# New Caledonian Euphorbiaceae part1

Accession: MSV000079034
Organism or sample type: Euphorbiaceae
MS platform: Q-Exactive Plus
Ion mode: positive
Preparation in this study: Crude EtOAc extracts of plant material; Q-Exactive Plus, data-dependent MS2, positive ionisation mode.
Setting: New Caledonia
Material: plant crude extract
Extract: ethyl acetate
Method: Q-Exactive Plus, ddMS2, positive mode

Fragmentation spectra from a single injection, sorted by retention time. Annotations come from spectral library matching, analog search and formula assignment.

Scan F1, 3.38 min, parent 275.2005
67.055 262 <C5H7+> / 69.070 234 <C5H9+> / 81.070 420 <C6H9+> / 91.054 372 <C7H7+> / 93.070 314 <C7H9+> / 95.086 303 <C7H11+> / 105.070 592 <C8H9+> / 107.086 347 <C8H11+> / 119.086 669 <C9H11+> / 131.085 291 <C10H11+> / 133.101 999 / 145.101 236 <C11H13+> / 147.116 568 <C11H15+> / 275.200 874 <precursor>
Assignment: C18H28O3, seen as [M+H-H2O]+: FA 18:4;O.

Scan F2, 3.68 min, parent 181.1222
81.070 31 <C6H9+> / 93.070 42 <C7H9+ (C4H8O2 lost)> / 95.086 94 <C7H11+ (C4H6O2 lost)> / 107.086 145 <C8H11+ (C3H6O2 lost)> / 116.972 27 / 121.101 92 / 123.081 26 <C8H11O+ (C3H6O lost)> / 125.060 29 <C7H9O2+ (C4H8 lost)> / 135.117 318 / 136.120 21 / 139.075 62 <C8H11O2+ (C3H6 lost)> / 145.101 66 <C11H13+ (2 H2O lost)> / 163.111 257 <C11H15O+ (H2O lost)> / 181.122 999 <precursor>
Assignment: [M+H]+ of Dihydroactinidiolide (C11H16O2); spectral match. CC1(C)CCCC2(C)OC(=O)C=C12

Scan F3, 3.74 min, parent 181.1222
81.070 36 <C6H9+> / 93.070 39 <C7H9+ (C4H8O2 lost)> / 95.086 68 <C7H11+ (C4H6O2 lost)> / 107.086 118 <C8H11+ (C3H6O2 lost)> / 121.101 81 / 123.080 24 <C8H11O+ (C3H6O lost)> / 125.060 22 <C7H9O2+ (C4H8 lost)> / 135.117 307 / 136.120 16 / 139.075 55 <C8H11O2+ (C3H6 lost)> / 145.101 58 <C11H13+ (2 H2O lost)> / 163.112 235 <C11H15O+ (H2O lost)> / 164.115 18 / 181.122 999 <precursor>
Assignment: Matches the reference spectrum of Dihydroactinidiolide. Formula C11H16O2, ion [M+H]+, structure C12(C)CCCC(C)(C)C1=CC(=O)O2. A positional isomer or stereoisomer could give the same spectrum.

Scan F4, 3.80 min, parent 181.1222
81.070 43 <C6H9+> / 83.086 34 <C6H11+ (C5H6O2 lost)> / 93.070 54 <C7H9+ (C4H8O2 lost)> / 95.086 82 <C7H11+ (C4H6O2 lost)> / 107.086 143 <C8H11+ (C3H6O2 lost)> / 116.972 56 / 121.101 109 / 123.080 26 <C8H11O+ (C3H6O lost)> / 135.117 282 / 139.075 60 <C8H11O2+ (C3H6 lost)> / 145.101 73 <C11H13+ (2 H2O lost)> / 163.111 241 <C11H15O+ (H2O lost)> / 174.984 40 / 181.122 999 <precursor>
Assignment: [M+H]+ of Dihydroactinidiolide (C11H16O2); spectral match. CC1(C)CCCC2(C)OC(=O)C=C12

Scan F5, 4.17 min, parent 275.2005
79.055 230 <C6H7+> / 81.070 272 <C6H9+> / 91.055 330 <C7H7+> / 93.070 258 <C7H9+> / 95.086 325 <C7H11+> / 105.070 885 <C8H9+> / 107.086 262 <C8H11+> / 119.086 857 <C9H11+> / 121.101 230 / 131.085 222 <C10H11+> / 133.101 999 / 145.101 243 <C11H13+> / 147.117 815 <C11H15+> / 275.200 853 <precursor>
Assignment: C18H28O3, seen as [M+H-H2O]+: FA 18:4;O.

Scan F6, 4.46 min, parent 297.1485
69.070 61 <C5H9+> / 93.070 110 <C7H9+> / 107.086 114 <C8H11+> / 163.039 999 <C9H7O3+ (piece *Oc1ccc2ccc(=O)oc2c1)> / 164.042 65 / 175.039 67 <C10H7O3+ (piece *COc1ccc2ccc(=O)oc2c1)> / 187.039 53 <C11H7O3+>
Assignment: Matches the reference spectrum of Anisocoumarin h. Formula C19H22O4, ion [M+H-H2O]+, structure CC(C)=CC(O)CC(C)=CCOc1ccc2ccc(=O)oc2c1.

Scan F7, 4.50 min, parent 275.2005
79.055 218 <C6H7+> / 81.070 313 <C6H9+> / 91.055 388 <C7H7+> / 93.070 212 <C7H9+> / 95.086 252 <C7H11+> / 105.070 613 <C8H9+> / 107.085 272 <C8H11+> / 119.086 793 <C9H11+> / 133.101 803 / 145.101 279 <C11H13+> / 147.117 901 <C11H15+> / 159.117 355 <C12H15+> / 161.133 270 <C12H17+> / 275.200 999 <precursor>
Assignment: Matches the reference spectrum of FA 18:4;O: C18H28O3, ion [M+H-H2O]+.

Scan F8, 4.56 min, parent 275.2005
57.071 297 / 81.070 302 <C6H9+> / 91.054 346 <C7H7+> / 95.086 232 <C7H11+> / 105.070 826 <C8H9+> / 107.086 343 <C8H11+> / 119.086 676 <C9H11+> / 131.085 326 <C10H11+> / 133.101 999 / 145.101 223 <C11H13+> / 147.117 653 <C11H15+> / 159.117 362 <C12H15+> / 173.133 257 <C13H17+> / 275.199 811 <precursor>
Assignment: C18H28O3, seen as [M+H-H2O]+: FA 18:4;O. The places of the oxygens and of any double bond are not determined.

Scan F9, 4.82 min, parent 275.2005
69.070 274 <C5H9+> / 81.070 280 <C6H9+> / 91.055 450 <C7H7+> / 93.070 312 <C7H9+> / 95.086 266 <C7H11+> / 105.070 728 <C8H9+> / 107.086 271 <C8H11+> / 119.086 615 <C9H11+> / 131.085 233 <C10H11+> / 133.101 999 / 145.101 338 <C11H13+> / 147.117 533 <C11H15+> / 173.132 240 <C13H17+> / 275.200 673 <precursor>
Assignment: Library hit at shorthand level: FA 18:4;O | C18H28O3 | [M+H-H2O]+.

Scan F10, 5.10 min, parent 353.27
67.055 709 <C5H7+> / 79.055 226 <C6H7+> / 81.070 999 <C6H9+> / 93.070 455 <C7H9+> / 95.086 797 <C7H11+> / 103.076 229 / 107.086 458 <C8H11+> / 109.101 503 <C8H13+> / 121.101 446 / 123.117 326 <C9H15+> / 135.117 337 / 145.101 216 <C11H13+> / 149.132 336 <C11H17+> / 261.221 419 <C18H29O+ (C3H8O3 lost)>
Assignment: MG 18:3, C21H36O4, [M+H]+ (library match). The chain is known only by its carbons and double bonds.

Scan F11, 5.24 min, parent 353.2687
67.055 770 <C5H7+> / 79.055 316 <C6H7+> / 81.070 999 <C6H9+> / 93.070 592 <C7H9+> / 95.086 929 <C7H11+> / 107.086 630 <C8H11+> / 109.101 601 <C8H13+> / 121.101 680 / 123.117 308 <C9H15+> / 135.117 562 / 145.101 298 <C11H13+> / 149.132 448 <C11H17+> / 173.132 304 <C13H17+> / 261.221 534 <C18H29O+ (C3H8O3 lost)>
Assignment: Lipid MG 18:3 (C21H36O4, [M+H]+), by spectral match.

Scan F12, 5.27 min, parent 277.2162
67.055 273 <C5H7+> / 69.071 180 <C5H9+> / 79.055 562 <C6H7+> / 81.070 438 <C6H9+> / 93.070 999 <C7H9+> / 95.086 322 <C7H11+> / 105.070 163 <C8H9+> / 107.086 684 <C8H11+> / 109.101 183 <C8H13+> / 121.101 784 / 133.101 170 / 135.117 730 / 137.059 171 <C8H9O2+> / 149.132 295 <C11H17+>
Assignment: [M+H-H2O]+ of FA 18:3;O, C18H30O3; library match, given at the level the spectrum supports.

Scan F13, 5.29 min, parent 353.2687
67.055 684 <C5H7+> / 79.055 278 <C6H7+> / 81.070 999 <C6H9+> / 93.070 507 <C7H9+> / 95.086 843 <C7H11+> / 107.086 480 <C8H11+> / 109.101 555 <C8H13+> / 121.101 566 / 123.117 330 <C9H15+> / 135.117 540 / 145.101 243 <C11H13+> / 149.132 379 <C11H17+> / 173.132 288 <C13H17+> / 261.221 507 <C18H29O+ (C3H8O3 lost)>
Assignment: C21H36O4, seen as [M+H]+: MG 18:3.

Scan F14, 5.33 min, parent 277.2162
55.055 127 <C4H7+> / 67.055 240 <C5H7+> / 69.070 183 <C5H9+> / 79.055 578 <C6H7+> / 81.070 310 <C6H9+> / 83.086 120 <C6H11+> / 93.070 999 <C7H9+> / 95.086 300 <C7H11+> / 107.086 619 <C8H11+> / 109.101 159 <C8H13+> / 121.101 709 / 133.101 169 / 135.117 667 / 149.132 278 <C11H17+>
Assignment: [M+H-H2O]+ of FA 18:3;O, C18H30O3; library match, given at the level the spectrum supports.

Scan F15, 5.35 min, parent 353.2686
67.055 642 <C5H7+> / 79.055 368 <C6H7+> / 81.070 999 <C6H9+> / 93.070 656 <C7H9+> / 95.086 855 <C7H11+> / 107.086 537 <C8H11+> / 109.101 423 <C8H13+> / 121.101 507 / 131.085 259 <C10H11+> / 135.117 460 / 145.101 249 <C11H13+> / 149.132 335 <C11H17+> / 173.132 256 <C13H17+> / 261.221 316 <C18H29O+ (C3H8O3 lost)>
Assignment: Lipid MG 18:3 (C21H36O4, [M+H]+), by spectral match.

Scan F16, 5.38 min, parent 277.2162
67.055 234 <C5H7+> / 69.071 156 <C5H9+> / 79.055 607 <C6H7+> / 81.070 335 <C6H9+> / 93.070 999 <C7H9+> / 95.086 280 <C7H11+> / 105.070 115 <C8H9+> / 107.086 642 <C8H11+> / 109.101 143 <C8H13+> / 121.101 671 / 133.101 147 / 135.117 620 / 147.117 130 <C11H15+> / 149.133 279 <C11H17+>
Assignment: C18H30O3, seen as [M+H-H2O]+: FA 18:3;O. Only the carbons, unsaturation and extra oxygens of the chain are known.

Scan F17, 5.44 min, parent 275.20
69.071 261 <C5H9+> / 79.055 301 <C6H7+> / 81.070 323 <C6H9+> / 91.055 435 <C7H7+> / 93.070 335 <C7H9+> / 95.086 347 <C7H11+> / 105.070 885 <C8H9+> / 107.086 282 <C8H11+> / 119.086 705 <C9H11+> / 131.085 249 <C10H11+> / 133.101 963 / 145.101 316 <C11H13+> / 147.117 781 <C11H15+> / 275.199 999 <precursor>
Assignment: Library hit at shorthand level: FA 18:4;O | C18H28O3 | [M+H-H2O]+. Only the carbons, unsaturation and extra oxygens of the chain are known.

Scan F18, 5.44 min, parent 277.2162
55.055 154 <C4H7+> / 67.055 284 <C5H7+> / 69.070 173 <C5H9+> / 79.055 567 <C6H7+> / 81.070 331 <C6H9+> / 93.070 999 <C7H9+> / 95.086 309 <C7H11+> / 107.086 678 <C8H11+> / 109.101 168 <C8H13+> / 121.101 713 / 133.101 158 / 135.117 664 / 149.132 311 <C11H17+> / 277.216 135 <precursor>
Assignment: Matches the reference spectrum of FA 18:3;O: C18H30O3, ion [M+H-H2O]+. The places of the oxygens and of any double bond are not determined.

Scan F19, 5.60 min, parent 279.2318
55.055 135 <C4H7+> / 57.070 134 <C4H9+> / 67.055 759 <C5H7+> / 69.070 270 <C5H9+> / 81.070 999 <C6H9+> / 93.070 154 <C7H9+> / 95.086 958 <C7H11+> / 107.086 197 <C8H11+> / 109.101 448 <C8H13+> / 111.117 425 / 121.101 293 / 123.117 165 <C9H15+> / 137.133 130 <C10H17+> / 149.023 561
Assignment: Lipid FA 18:2;O (C18H32O3, [M+H-H2O]+), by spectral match.

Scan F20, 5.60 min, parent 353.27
67.055 713 <C5H7+> / 79.055 214 <C6H7+> / 81.070 999 <C6H9+> / 93.070 511 <C7H9+> / 95.086 865 <C7H11+> / 107.086 411 <C8H11+> / 109.101 522 <C8H13+> / 121.101 429 / 123.117 285 <C9H15+> / 133.101 233 / 135.117 392 / 149.132 334 <C11H17+> / 173.132 200 <C13H17+> / 261.221 293 <C18H29O+ (C3H8O3 lost)>
Assignment: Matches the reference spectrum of MG 18:3: C21H36O4, ion [M+H]+.

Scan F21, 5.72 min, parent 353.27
67.055 722 <C5H7+> / 79.055 277 <C6H7+> / 81.070 999 <C6H9+> / 93.070 583 <C7H9+> / 95.086 873 <C7H11+> / 107.086 512 <C8H11+> / 109.101 569 <C8H13+> / 121.101 612 / 123.117 334 <C9H15+> / 131.086 274 <C10H11+> / 135.117 506 / 149.132 396 <C11H17+> / 173.133 270 <C13H17+> / 261.221 565 <C18H29O+ (C3H8O3 lost)>
Assignment: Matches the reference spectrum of MG 18:3: C21H36O4, ion [M+H]+. Double-bond position and branching are not determined.

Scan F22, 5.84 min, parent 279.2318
63.949 95 / 67.055 845 <C5H7+> / 69.070 136 <C5H9+> / 81.070 999 <C6H9+> / 83.086 108 <C6H11+> / 93.070 185 <C7H9+> / 95.086 935 <C7H11+> / 107.086 162 <C8H11+> / 109.101 377 <C8H13+> / 121.101 116 / 123.117 161 <C9H15+> / 135.117 113 / 149.023 273 / 149.133 79 <C11H17+>
Assignment: [M+H-H2O]+ of FA 18:2;O, C18H32O3; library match, given at the level the spectrum supports.

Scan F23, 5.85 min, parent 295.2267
67.055 522 <C5H7+> / 69.070 372 <C5H9+> / 71.086 999 <C5H11+> / 79.055 524 <C6H7+> / 81.070 655 <C6H9+> / 93.070 849 <C7H9+> / 95.086 583 <C7H11+> / 99.081 559 <C6H11O+> / 107.050 320 <C7H7O+> / 107.086 591 <C8H11+> / 109.101 344 <C8H13+> / 121.101 417 / 135.117 444 / 179.143 646 <C12H19O+>
Assignment: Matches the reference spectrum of FA 18:3;O: C18H30O3, ion [M+H]+. The places of the oxygens and of any double bond are not determined.

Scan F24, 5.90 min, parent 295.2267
67.055 553 <C5H7+> / 69.070 471 <C5H9+> / 71.086 999 <C5H11+> / 79.055 470 <C6H7+> / 81.070 745 <C6H9+> / 83.086 480 <C6H11+> / 93.070 677 <C7H9+> / 95.086 724 <C7H11+> / 99.081 563 <C6H11O+> / 107.086 485 <C8H11+> / 109.101 389 <C8H13+> / 121.101 414 / 135.117 472 / 151.112 434 <C10H15O+>
Assignment: [M+H]+ of FA 18:3;O, C18H30O3; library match, given at the level the spectrum supports. Only the carbons, unsaturation and extra oxygens of the chain are known.

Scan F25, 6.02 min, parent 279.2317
55.055 99 <C4H7+> / 57.070 122 <C4H9+> / 67.055 787 <C5H7+> / 69.070 184 <C5H9+> / 79.055 103 <C6H7+> / 81.070 999 <C6H9+> / 93.070 200 <C7H9+> / 95.086 911 <C7H11+> / 107.086 157 <C8H11+> / 109.101 328 <C8H13+> / 121.101 183 / 123.117 181 <C9H15+> / 135.117 171 / 149.023 224
Assignment: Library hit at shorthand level: FA 18:2;O | C18H32O3 | [M+H-H2O]+.

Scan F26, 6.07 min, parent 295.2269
67.055 733 <C5H7+> / 69.070 999 <C5H9+> / 79.055 457 <C6H7+> / 81.070 945 <C6H9+> / 83.086 450 <C6H11+> / 93.070 893 <C7H9+> / 95.049 634 <C6H7O+> / 95.086 591 <C7H11+> / 107.086 610 <C8H11+> / 109.101 443 <C8H13+> / 133.101 397 / 137.060 561 / 151.112 789 <C10H15O+> / 218.868 390
Assignment: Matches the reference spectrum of FA 18:3;O: C18H30O3, ion [M+H]+. Only the carbons, unsaturation and extra oxygens of the chain are known.

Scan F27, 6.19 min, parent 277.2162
55.055 154 <C4H7+> / 67.055 312 <C5H7+> / 69.071 262 <C5H9+> / 79.055 548 <C6H7+> / 81.070 398 <C6H9+> / 93.070 999 <C7H9+> / 95.086 347 <C7H11+> / 105.070 160 <C8H9+> / 107.086 613 <C8H11+> / 109.101 189 <C8H13+> / 119.086 155 <C9H11+> / 121.101 585 / 135.117 613 / 149.132 239 <C11H17+>
Assignment: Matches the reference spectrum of FA 18:3;O: C18H30O3, ion [M+H-H2O]+.

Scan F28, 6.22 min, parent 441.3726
81.070 564 <C6H9+> / 95.086 999 <C7H11+> / 107.086 837 <C8H11+> / 109.101 884 <C8H13+> / 119.085 605 <C9H11+> / 121.101 706 / 123.117 542 <C9H15+> / 133.101 603 / 135.117 680 / 147.117 557 <C11H15+> / 161.133 537 <C12H17+> / 175.148 555 <C13H19+> / 189.163 729 <C14H21+> / 203.178 478
Assignment: [M+H]+ of 22-Hydoxy-2-hopen-1-one (C30H48O2); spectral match. CC(C)(O)C1CCC2(C)C1CCC1(C)C2CCC2C3(C)C(=O)C=CC(C)(C)C3CCC21C No standard was run, so an isomer is possible.

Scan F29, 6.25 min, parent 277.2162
55.055 145 <C4H7+> / 67.055 344 <C5H7+> / 69.070 222 <C5H9+> / 79.055 559 <C6H7+> / 81.070 344 <C6H9+> / 83.086 170 <C6H11+> / 93.070 999 <C7H9+> / 95.086 330 <C7H11+> / 107.086 676 <C8H11+> / 109.101 226 <C8H13+> / 119.086 163 <C9H11+> / 121.101 591 / 135.117 712 / 149.133 343 <C11H17+>
Assignment: C18H30O3, seen as [M+H-H2O]+: FA 18:3;O. Only the carbons, unsaturation and extra oxygens of the chain are known.

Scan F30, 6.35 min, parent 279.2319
55.018 189 / 57.070 335 <C4H9+> / 67.055 507 <C5H7+> / 69.070 501 <C5H9+> / 79.055 185 <C6H7+> / 81.070 812 <C6H9+> / 83.086 336 <C6H11+> / 93.070 297 <C7H9+> / 95.086 712 <C7H11+> / 107.086 348 <C8H11+> / 109.101 355 <C8H13+> / 121.101 309 / 135.117 204 / 149.023 999
Assignment: FA 18:2;O, C18H32O3, [M+H-H2O]+ (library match). The places of the oxygens and of any double bond are not determined.

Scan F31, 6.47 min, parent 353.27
64.044 449 / 67.055 687 <C5H7+> / 81.070 999 <C6H9+> / 93.070 433 <C7H9+> / 95.086 948 <C7H11+> / 107.086 453 <C8H11+> / 109.101 609 <C8H13+> / 121.101 528 / 131.085 255 <C10H11+> / 135.117 481 / 149.132 305 <C11H17+> / 159.117 247 <C12H15+> / 173.133 246 <C13H17+> / 261.221 380 <C18H29O+ (C3H8O3 lost)>
Assignment: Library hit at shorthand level: MG 18:3 | C21H36O4 | [M+H]+. The chain is known only by its carbons and double bonds.

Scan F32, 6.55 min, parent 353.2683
67.055 734 <C5H7+> / 79.055 278 <C6H7+> / 81.070 999 <C6H9+> / 93.070 558 <C7H9+> / 95.086 864 <C7H11+> / 107.086 525 <C8H11+> / 109.101 549 <C8H13+> / 121.101 613 / 123.117 312 <C9H15+> / 131.086 272 <C10H11+> / 135.117 510 / 149.132 357 <C11H17+> / 173.132 248 <C13H17+> / 261.221 491 <C18H29O+ (C3H8O3 lost)>
Assignment: MG 18:3, C21H36O4, [M+H]+ (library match). The chain is known only by its carbons and double bonds.

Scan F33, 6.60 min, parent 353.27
67.055 703 <C5H7+> / 69.070 292 <C5H9+> / 81.070 999 <C6H9+> / 93.070 587 <C7H9+> / 95.086 873 <C7H11+> / 107.086 625 <C8H11+> / 109.101 585 <C8H13+> / 121.101 473 / 123.117 375 <C9H15+> / 131.085 332 <C10H11+> / 135.116 385 / 149.133 378 <C11H17+> / 173.133 325 <C13H17+> / 261.221 350 <C18H29O+ (C3H8O3 lost)>
Assignment: C21H36O4, seen as [M+H]+: MG 18:3. Double-bond position and branching are not determined.
